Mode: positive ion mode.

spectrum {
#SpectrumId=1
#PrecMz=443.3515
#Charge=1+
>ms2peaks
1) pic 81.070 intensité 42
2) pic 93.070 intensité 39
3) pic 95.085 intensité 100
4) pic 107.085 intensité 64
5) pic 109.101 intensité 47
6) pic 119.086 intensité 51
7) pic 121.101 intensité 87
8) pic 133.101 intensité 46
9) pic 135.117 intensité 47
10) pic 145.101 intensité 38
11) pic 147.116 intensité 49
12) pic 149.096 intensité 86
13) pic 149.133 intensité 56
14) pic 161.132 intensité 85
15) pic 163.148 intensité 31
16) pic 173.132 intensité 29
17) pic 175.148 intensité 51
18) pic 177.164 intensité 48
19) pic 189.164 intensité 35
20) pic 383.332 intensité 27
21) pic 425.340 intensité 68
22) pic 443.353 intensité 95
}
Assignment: Level 3: related to the [M+H-2H2O]+ ion of Obeticholic acid, CCC1C(O)C2C3CCC(C(C)CCC(=O)O)C3(C)CCC2C2(C)CCC(O)CC12, with +C3H6O (+58.0419 Da). Ion formula C29H47O3+. Treat the relationship as a lead only. Observed at 6.4 min.
Fragment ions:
81.070: C6H9+
93.070: C7H9+
95.085: C7H11+
107.085: C8H11+
109.101: C8H13+
119.086: C9H11+
121.101: C9H13+
133.101: C10H13+
135.117: C10H15+
145.101: C11H13+
147.116: C11H15+
149.096: C10H13O+
149.133: C11H17+
161.132: C12H17+
163.148: C12H19+
173.132: C13H17+
175.148: C13H19+
177.164: C13H21+
189.164: C14H21+
443.353: precursor

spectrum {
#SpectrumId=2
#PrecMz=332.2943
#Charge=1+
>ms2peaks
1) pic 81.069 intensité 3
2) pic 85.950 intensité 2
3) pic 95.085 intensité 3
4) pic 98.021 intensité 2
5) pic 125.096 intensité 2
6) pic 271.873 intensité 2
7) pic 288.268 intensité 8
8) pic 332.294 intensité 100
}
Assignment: Ion formula C22H38NO+; adduct and structure open. Estimated probability 1.00. Observed at 5.9 min.
Fragment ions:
81.069: C6H9+
95.085: C7H11+
125.096: C8H13O+
288.268: C20H34N+
332.294: precursor

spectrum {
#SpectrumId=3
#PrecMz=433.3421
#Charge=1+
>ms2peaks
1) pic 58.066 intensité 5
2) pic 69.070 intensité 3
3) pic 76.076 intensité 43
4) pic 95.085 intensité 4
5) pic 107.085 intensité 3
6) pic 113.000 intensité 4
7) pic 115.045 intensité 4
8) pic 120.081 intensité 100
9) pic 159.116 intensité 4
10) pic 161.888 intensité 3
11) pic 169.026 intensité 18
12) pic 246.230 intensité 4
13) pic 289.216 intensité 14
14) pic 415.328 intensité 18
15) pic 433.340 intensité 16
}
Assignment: Ion formula probably C26H45N2O3+. Estimated probability 0.79. Observed at 7.2 min.
Fragment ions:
58.066: C3H8N+
76.076: C3H10NO+
95.085: C7H11+
120.081: C8H10N+
289.216: C19H29O2+
433.340: precursor

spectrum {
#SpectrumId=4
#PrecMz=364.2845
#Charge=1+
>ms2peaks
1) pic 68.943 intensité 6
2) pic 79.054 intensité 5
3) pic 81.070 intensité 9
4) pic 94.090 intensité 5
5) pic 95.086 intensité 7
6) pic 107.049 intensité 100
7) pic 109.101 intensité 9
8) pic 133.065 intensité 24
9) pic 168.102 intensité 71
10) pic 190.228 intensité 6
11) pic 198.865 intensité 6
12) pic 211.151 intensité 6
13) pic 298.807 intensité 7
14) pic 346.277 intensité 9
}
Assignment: Likely formula C22H37NO3 ([M+H]+, ion C22H38NO3+). Class: Benzene and substituted derivatives. Estimated probability 0.97. Observed at 6.3 min.
Ranked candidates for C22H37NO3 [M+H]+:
CCCCCCCCCCCCC(=O)NC(CO)Cc1ccc(O)cc1 (in silico) (23%)
other (77%)
Fragment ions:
79.054: C6H7+
81.070: C6H9+
95.086: C7H11+
107.049: C7H7O+
109.101: C8H13+
133.065: C9H9O+
168.102: C9H14NO2+

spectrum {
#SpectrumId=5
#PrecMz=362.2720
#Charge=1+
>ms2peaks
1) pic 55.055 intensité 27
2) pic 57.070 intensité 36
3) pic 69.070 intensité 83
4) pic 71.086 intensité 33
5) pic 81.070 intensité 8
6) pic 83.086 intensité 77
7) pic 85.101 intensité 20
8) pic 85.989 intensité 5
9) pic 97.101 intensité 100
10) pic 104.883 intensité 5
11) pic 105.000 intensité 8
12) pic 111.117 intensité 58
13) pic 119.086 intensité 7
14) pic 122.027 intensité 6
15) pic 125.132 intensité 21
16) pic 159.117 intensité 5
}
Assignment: Ion formula C19H40NO3S+; adduct and structure open. Class: Carboxylic acids and derivatives. Estimated probability 0.99. Observed at 5.8 min.
Fragment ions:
55.055: C4H7+
57.070: C4H9+
69.070: C5H9+
71.086: C5H11+
81.070: C6H9+
83.086: C6H11+
85.101: C6H13+
97.101: C7H13+
105.000: C3H5O2S+
111.117: C8H15+
119.086: C9H11+
122.027: C3H8NO2S+
125.132: C9H17+
159.117: C12H15+

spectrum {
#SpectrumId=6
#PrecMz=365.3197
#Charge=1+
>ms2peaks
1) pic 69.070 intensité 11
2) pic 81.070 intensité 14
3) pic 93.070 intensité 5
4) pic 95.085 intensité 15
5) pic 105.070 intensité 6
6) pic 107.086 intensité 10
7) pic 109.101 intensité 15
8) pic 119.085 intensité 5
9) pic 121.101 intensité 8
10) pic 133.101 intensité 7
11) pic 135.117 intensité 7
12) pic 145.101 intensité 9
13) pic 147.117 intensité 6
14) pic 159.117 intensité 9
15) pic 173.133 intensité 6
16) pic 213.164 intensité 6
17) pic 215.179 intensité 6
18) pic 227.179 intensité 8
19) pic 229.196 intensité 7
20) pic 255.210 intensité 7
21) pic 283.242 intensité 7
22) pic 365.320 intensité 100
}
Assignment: Ion formula C27H41+; adduct and structure open. Estimated probability 0.99. Observed at 6.1 min.
Fragment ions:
69.070: C5H9+
81.070: C6H9+
93.070: C7H9+
95.085: C7H11+
105.070: C8H9+
107.086: C8H11+
109.101: C8H13+
119.085: C9H11+
121.101: C9H13+
133.101: C10H13+
135.117: C10H15+
145.101: C11H13+
147.117: C11H15+
159.117: C12H15+
173.133: C13H17+
213.164: C16H21+
215.179: C16H23+
227.179: C17H23+
229.196: C17H25+
255.210: C19H27+
283.242: C21H31+
365.320: precursor

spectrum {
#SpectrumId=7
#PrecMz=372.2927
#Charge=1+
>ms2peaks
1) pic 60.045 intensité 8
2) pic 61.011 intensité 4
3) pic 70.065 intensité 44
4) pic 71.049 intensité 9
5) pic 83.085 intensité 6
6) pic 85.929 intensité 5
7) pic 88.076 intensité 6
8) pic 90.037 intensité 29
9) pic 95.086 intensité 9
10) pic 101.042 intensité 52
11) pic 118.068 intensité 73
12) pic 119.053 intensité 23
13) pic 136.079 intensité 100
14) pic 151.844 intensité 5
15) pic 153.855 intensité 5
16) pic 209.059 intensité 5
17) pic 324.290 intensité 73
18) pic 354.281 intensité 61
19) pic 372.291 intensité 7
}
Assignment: Likely formula C21H41NO2S ([M+H]+, ion C21H42NO2S+). Estimated probability 0.76. Observed at 7.3 min.
Ranked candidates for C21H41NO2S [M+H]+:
CCCCCCC=CCCCCCCCC(=O)NC(CO)CCSC (in silico) (13%)
other (87%)
Fragment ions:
60.045: C2H6NO+
61.011: C2H5S+
70.065: C4H8N+
71.049: C4H7O+
83.085: C6H11+
88.076: C4H10NO+
90.037: C3H8NS+
95.086: C7H11+
101.042: C5H9S+
118.068: C5H12NS+
119.053: C5H11OS+
136.079: C5H14NOS+
324.290: C20H38NO2+
354.281: C21H40NOS+
372.291: precursor

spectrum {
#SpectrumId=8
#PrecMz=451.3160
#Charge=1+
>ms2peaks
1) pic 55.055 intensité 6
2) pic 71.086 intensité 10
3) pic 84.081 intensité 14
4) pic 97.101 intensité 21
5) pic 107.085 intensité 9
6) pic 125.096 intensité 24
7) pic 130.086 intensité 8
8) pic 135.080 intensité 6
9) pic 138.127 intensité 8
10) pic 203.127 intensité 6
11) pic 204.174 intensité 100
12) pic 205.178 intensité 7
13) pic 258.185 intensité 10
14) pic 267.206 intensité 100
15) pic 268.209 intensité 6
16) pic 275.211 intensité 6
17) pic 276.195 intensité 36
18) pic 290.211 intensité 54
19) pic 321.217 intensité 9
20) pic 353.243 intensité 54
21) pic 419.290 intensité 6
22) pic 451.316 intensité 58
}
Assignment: Likely formula C25H42N2O5 ([M+H]+, ion C25H43N2O5+). Estimated probability 0.74. Observed at 5.5 min.
Fragment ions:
55.055: C4H7+
71.086: C5H11+
84.081: C5H10N+
97.101: C7H13+
107.085: C8H11+
125.096: C8H13O+
130.086: C6H12NO2+
135.080: C9H11O+
138.127: C9H16N+
203.127: C10H19O4+
204.174: C14H22N+
258.185: C17H24NO+
267.206: C15H27N2O2+
275.211: C17H27N2O+
276.195: C17H26NO2+
290.211: C18H28NO2+
321.217: C18H29N2O3+
353.243: C19H33N2O4+
419.290: C24H39N2O4+
451.316: precursor

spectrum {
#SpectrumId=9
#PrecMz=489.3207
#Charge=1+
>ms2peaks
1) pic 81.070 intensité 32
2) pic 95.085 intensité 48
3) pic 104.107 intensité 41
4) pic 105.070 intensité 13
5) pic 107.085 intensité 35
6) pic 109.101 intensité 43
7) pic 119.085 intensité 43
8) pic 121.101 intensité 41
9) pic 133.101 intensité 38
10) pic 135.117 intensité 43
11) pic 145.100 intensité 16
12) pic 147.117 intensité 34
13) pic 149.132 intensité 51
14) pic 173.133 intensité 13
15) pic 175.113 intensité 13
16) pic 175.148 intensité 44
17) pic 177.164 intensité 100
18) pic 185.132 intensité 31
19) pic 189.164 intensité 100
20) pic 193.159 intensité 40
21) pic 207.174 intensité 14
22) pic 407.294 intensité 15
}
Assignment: Ion formula C29H45O6+; adduct and structure open. Estimated probability 0.99. Observed at 5.7 min.
Fragment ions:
81.070: C6H9+
95.085: C7H11+
105.070: C8H9+
107.085: C8H11+
109.101: C8H13+
119.085: C9H11+
121.101: C9H13+
133.101: C10H13+
135.117: C10H15+
145.100: C11H13+
147.117: C11H15+
149.132: C11H17+
173.133: C13H17+
175.148: C13H19+
177.164: C13H21+
185.132: C14H17+
189.164: C14H21+
193.159: C13H21O+
207.174: C14H23O+
407.294: C28H39O2+

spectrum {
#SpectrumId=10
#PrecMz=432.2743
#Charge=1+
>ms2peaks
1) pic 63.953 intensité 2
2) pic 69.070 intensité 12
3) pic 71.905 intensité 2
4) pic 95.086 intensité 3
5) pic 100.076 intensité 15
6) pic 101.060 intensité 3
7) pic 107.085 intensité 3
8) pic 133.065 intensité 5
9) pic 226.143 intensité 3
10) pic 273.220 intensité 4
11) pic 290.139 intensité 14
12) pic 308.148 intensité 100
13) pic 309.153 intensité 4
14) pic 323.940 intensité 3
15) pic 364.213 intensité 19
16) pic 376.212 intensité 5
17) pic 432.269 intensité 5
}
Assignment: Ion formula probably C25H38NO5+. Estimated probability 0.50. Observed at 6.0 min.
Fragment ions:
69.070: C5H9+
100.076: C5H10NO+
133.065: C9H9O+
290.139: C16H20NO4+
308.148: C16H22NO5+
364.213: C20H30NO5+
376.212: C21H30NO5+

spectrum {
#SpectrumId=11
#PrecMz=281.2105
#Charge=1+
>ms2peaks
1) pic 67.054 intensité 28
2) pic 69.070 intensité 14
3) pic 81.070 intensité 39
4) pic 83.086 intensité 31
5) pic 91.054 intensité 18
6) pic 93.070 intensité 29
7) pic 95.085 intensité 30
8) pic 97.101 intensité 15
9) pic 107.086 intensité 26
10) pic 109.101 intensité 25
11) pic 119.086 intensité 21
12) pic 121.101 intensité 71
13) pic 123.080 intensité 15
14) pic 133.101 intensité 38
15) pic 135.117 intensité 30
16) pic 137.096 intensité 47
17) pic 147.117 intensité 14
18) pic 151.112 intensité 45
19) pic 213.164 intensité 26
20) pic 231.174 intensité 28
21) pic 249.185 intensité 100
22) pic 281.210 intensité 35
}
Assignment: Ion formula C17H29O3+; adduct and structure open. Estimated probability 1.00. Observed at 6.1 min.
Fragment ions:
67.054: C5H7+
69.070: C5H9+
81.070: C6H9+
83.086: C6H11+
91.054: C7H7+
93.070: C7H9+
95.085: C7H11+
97.101: C7H13+
107.086: C8H11+
109.101: C8H13+
119.086: C9H11+
121.101: C9H13+
123.080: C8H11O+
133.101: C10H13+
135.117: C10H15+
137.096: C9H13O+
147.117: C11H15+
151.112: C10H15O+
213.164: C16H21+
231.174: C16H23O+
249.185: C16H25O2+
281.210: precursor

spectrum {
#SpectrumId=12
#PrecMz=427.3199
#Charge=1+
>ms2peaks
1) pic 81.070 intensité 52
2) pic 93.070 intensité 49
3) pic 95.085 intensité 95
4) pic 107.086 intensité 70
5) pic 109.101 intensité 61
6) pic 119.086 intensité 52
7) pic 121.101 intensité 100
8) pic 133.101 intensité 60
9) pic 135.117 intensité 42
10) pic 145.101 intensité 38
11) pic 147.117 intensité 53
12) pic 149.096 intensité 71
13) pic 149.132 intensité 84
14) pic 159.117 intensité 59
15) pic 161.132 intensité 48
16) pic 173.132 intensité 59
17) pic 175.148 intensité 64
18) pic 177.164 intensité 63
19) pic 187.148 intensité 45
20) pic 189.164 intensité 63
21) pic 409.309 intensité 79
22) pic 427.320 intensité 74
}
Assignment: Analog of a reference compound (CC1(C(=O)O)CCC2(C)CCC3(C)C(=C2C1)CC(=O)C1C2(C)CCC(=O)C(C)(C)C2CCC13C); mass difference -42.0106, -C2H2O. So [M+H]+ of C28H42O3. The formula is firmer than the structure. Observed at 5.8 min.
Fragment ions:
81.070: C6H9+
93.070: C7H9+
95.085: C7H11+
107.086: C8H11+
109.101: C8H13+
119.086: C9H11+
121.101: C9H13+
133.101: C10H13+
135.117: C10H15+
145.101: C11H13+
147.117: C11H15+
149.096: C10H13O+
149.132: C11H17+
159.117: C12H15+
161.132: C12H17+
173.132: C13H17+
175.148: C13H19+
177.164: C13H21+
187.148: C14H19+
189.164: C14H21+
409.309: C28H41O2+
427.320: precursor

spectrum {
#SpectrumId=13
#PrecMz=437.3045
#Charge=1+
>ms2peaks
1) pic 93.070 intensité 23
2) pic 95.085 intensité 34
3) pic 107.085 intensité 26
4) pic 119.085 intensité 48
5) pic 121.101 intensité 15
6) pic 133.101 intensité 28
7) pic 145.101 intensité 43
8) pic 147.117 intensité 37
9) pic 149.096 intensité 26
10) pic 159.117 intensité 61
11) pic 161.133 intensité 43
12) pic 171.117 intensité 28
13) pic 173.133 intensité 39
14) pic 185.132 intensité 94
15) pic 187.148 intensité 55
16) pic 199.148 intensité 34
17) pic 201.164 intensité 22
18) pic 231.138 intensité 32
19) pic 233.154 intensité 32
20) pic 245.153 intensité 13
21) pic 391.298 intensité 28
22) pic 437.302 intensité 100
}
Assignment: Not annotated. Observed at 6.5 min.

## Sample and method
Organism or sample type: Mus musculus
Mass spectrometer: Q Exactive
Extract: methanol-water (1:1)
Method: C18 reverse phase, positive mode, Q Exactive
Time: surgery
Sleep: ad libitum
Latitude and longitude as deposited: 42.06 N, 87.67 W
Material: stool
Strain: C57BL/6N
Treatment: BBS (control)
Dataset: ONR Primary - Stool
